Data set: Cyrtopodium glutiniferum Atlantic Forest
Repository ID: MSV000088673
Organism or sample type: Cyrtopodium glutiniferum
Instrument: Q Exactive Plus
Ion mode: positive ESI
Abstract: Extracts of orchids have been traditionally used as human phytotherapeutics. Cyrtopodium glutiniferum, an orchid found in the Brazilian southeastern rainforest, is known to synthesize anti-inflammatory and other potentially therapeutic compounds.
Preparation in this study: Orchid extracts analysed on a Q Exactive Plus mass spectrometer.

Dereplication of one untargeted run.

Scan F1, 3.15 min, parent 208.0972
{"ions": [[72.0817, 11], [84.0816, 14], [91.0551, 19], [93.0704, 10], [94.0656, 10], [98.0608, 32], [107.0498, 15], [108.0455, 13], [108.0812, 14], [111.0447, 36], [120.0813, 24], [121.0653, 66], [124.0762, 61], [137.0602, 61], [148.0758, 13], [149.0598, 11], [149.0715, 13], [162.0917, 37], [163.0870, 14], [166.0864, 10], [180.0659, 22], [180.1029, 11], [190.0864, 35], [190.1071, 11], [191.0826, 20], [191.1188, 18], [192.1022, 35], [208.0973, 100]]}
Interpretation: Composition C11H14NO3+; not identified further.
Peaks: m/z 72.0817 C4H10N+ | m/z 84.0816 C5H10N+ | m/z 91.0551 C7H7+ | m/z 93.0704 C7H9+ | m/z 94.0656 C6H8N+ | m/z 98.0608 C5H8NO+ | m/z 107.0498 C7H7O+ | m/z 108.0455 C6H6NO+ | m/z 108.0812 C7H10N+ | m/z 111.0447 C6H7O2+ loss of C5H7NO | m/z 120.0813 C8H10N+ loss of C3H4O3 | m/z 121.0653 C8H9O+ loss of C3H5NO2 | m/z 124.0762 C7H10NO+ loss of C4H4O2 | m/z 137.0602 C8H9O2+ loss of C3H5NO | m/z 148.0758 C9H10NO+ loss of C2H4O2 | m/z 149.0598 C9H9O2+ loss of C2H5NO | m/z 162.0917 C10H12NO+ loss of CH2O2 | m/z 166.0864 C9H12NO2+ loss of C2H2O | m/z 180.0659 C9H10NO3+ loss of C2H4 | m/z 180.1029 C10H14NO2+ loss of CO | m/z 190.0864 C11H12NO2+ loss of H2O | m/z 208.0973 C11H14NO3+ precursor

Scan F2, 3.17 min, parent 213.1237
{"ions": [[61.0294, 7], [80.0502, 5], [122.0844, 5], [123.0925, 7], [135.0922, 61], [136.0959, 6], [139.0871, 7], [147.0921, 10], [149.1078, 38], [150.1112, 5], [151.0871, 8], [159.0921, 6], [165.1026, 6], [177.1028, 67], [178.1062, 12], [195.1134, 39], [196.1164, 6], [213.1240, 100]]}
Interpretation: Ion C10H17N2O3+, likely [M+H]+ of C10H16N2O3; structure open. Likely class: Diazines.
Candidates for C10H16N2O3 [M+H]+, with the chance of each: Cc1cnc(C)c(CC(O)C(O)CO)n1 (in silico) 8% | 4-(5,6-dimethylpyrazin-2-yl)butane-1,2,3-triol, Cc1ncc(CC(O)C(O)CO)nc1C 7% | Cc1cnc(CC(O)C(O)CO)c(C)n1 (in silico) 4% | something else 81%
Peaks: m/z 61.0294 C2H5O2+ | m/z 80.0502 C5H6N+ | m/z 123.0925 C7H11N2+ loss of C3H6O3 | m/z 135.0922 C8H11N2+ loss of C2H6O3 | m/z 139.0871 C7H11N2O+ loss of C3H6O2 | m/z 147.0921 C9H11N2+ loss of CH6O3 | m/z 149.1078 C9H13N2+ loss of CH2O2 + H2O | m/z 151.0871 C8H11N2O+ loss of C2H6O2 | m/z 159.0921 C10H11N2+ loss of 3 H2O | m/z 165.1026 C9H13N2O+ loss of CH4O2 | m/z 177.1028 C10H13N2O+ loss of 2 H2O | m/z 195.1134 C10H15N2O2+ loss of H2O | m/z 213.1240 C10H17N2O3+ precursor

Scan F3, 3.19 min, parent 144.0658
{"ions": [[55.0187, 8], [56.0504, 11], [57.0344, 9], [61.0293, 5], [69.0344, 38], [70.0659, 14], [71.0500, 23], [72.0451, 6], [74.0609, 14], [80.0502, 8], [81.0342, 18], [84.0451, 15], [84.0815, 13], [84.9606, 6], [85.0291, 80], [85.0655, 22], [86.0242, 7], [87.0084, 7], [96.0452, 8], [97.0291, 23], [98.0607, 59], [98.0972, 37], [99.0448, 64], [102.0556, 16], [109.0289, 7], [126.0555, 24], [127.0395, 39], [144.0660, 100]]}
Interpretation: Composition C6H10NO3+; not identified further.
Peaks: m/z 55.0187 C3H3O+ loss of C3H7NO2 | m/z 56.0504 C3H6N+ loss of C3H4O3 | m/z 57.0344 C3H5O+ loss of C3H5NO2 | m/z 61.0293 C2H5O2+ loss of C4H5NO | m/z 69.0344 C4H5O+ loss of C2H5NO2 | m/z 70.0659 C4H8N+ loss of C2H2O3 | m/z 71.0500 C4H7O+ loss of C2H3NO2 | m/z 72.0451 C3H6NO+ loss of C3H4O2 | m/z 74.0609 C3H8NO+ loss of C3H2O2 | m/z 80.0502 C5H6N+ loss of CH2O2 + H2O | m/z 81.0342 C5H5O+ loss of CH5NO2 | m/z 84.0451 C4H6NO+ loss of C2H4O2 | m/z 85.0291 C4H5O2+ loss of C2H5NO | m/z 85.0655 C5H9O+ loss of CHNO2 | m/z 86.0242 C3H4NO2+ loss of C3H6O | m/z 87.0084 C3H3O3+ loss of C3H7N | m/z 96.0452 C5H6NO+ loss of CH4O2 | m/z 97.0291 C5H5O2+ loss of CH5NO | m/z 98.0607 C5H8NO+ loss of CH2O2 | m/z 99.0448 C5H7O2+ loss of CH3NO | m/z 102.0556 C4H8NO2+ loss of C2H2O | m/z 109.0289 C6H5O2+ loss of H2O + NH3 | m/z 126.0555 C6H8NO2+ loss of H2O | m/z 127.0395 C6H7O3+ loss of NH3 | m/z 144.0660 C6H10NO3+ precursor

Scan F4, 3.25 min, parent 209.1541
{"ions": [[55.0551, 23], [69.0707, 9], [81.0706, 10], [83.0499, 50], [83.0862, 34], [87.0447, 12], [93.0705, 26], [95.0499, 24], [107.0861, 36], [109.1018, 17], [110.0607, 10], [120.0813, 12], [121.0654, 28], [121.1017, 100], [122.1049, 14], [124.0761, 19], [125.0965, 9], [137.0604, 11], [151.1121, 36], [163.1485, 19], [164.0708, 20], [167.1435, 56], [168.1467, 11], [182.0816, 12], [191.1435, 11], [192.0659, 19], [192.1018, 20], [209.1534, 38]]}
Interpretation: Precursor ion composition C13H21O2+; no structure assigned.
Peaks: m/z 55.0551 C4H7+ | m/z 69.0707 C5H9+ | m/z 81.0706 C6H9+ | m/z 83.0499 C5H7O+ | m/z 83.0862 C6H11+ | m/z 87.0447 C4H7O2+ | m/z 93.0705 C7H9+ | m/z 95.0499 C6H7O+ | m/z 107.0861 C8H11+ | m/z 109.1018 C8H13+ | m/z 121.0654 C8H9O+ loss of C5H12O | m/z 121.1017 C9H13+ loss of C4H8O2 | m/z 125.0965 C8H13O+ loss of C5H8O | m/z 137.0604 C8H9O2+ loss of C5H12 | m/z 151.1121 C10H15O+ loss of C3H6O | m/z 163.1485 C12H19+ loss of CH2O2 | m/z 167.1435 C11H19O+ loss of C2H2O | m/z 191.1435 C13H19O+ loss of H2O | m/z 209.1534 C13H21O2+ precursor

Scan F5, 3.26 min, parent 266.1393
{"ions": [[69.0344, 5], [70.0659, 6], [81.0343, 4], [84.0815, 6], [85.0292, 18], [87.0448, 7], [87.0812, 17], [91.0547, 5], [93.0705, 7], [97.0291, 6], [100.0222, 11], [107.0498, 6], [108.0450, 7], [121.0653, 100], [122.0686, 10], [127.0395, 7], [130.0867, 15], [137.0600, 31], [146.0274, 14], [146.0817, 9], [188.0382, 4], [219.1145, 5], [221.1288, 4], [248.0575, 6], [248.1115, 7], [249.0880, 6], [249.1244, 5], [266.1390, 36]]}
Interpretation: Composition C14H20NO4+; not identified further.
Peaks: m/z 69.0344 C4H5O+ | m/z 70.0659 C4H8N+ | m/z 81.0343 C5H5O+ | m/z 84.0815 C5H10N+ | m/z 85.0292 C4H5O2+ | m/z 87.0448 C4H7O2+ | m/z 87.0812 C5H11O+ | m/z 91.0547 C7H7+ | m/z 93.0705 C7H9+ | m/z 97.0291 C5H5O2+ | m/z 107.0498 C7H7O+ | m/z 108.0450 C6H6NO+ | m/z 121.0653 C8H9O+ | m/z 127.0395 C6H7O3+ | m/z 130.0867 C6H12NO2+ | m/z 137.0600 C8H9O2+ | m/z 146.0817 C6H12NO3+ | m/z 266.1390 C14H20NO4+ precursor
